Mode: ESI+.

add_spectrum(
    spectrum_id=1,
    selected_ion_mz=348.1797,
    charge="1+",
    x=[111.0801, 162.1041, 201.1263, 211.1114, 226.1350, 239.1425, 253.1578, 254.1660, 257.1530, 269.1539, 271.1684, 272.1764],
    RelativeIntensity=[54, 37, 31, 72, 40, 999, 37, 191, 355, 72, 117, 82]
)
Tentative composition C19H26NO5+. RT = 9.1 min.
Assigned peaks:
- 111.0801 C7H11O+
- 211.1114 C15H15O+
- 239.1425 C17H19O+
- 254.1660 C18H22O+•
- 257.1530 C17H21O2+
- 271.1684 C18H23O2+

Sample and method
Source given for the study: environmental samples
Mass spectrometer: LTQ Orbitrap Elite
Study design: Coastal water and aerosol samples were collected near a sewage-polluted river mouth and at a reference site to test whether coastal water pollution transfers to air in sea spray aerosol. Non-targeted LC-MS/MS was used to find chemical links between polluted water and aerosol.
This injection: material: sea spray aerosol on filter
Project: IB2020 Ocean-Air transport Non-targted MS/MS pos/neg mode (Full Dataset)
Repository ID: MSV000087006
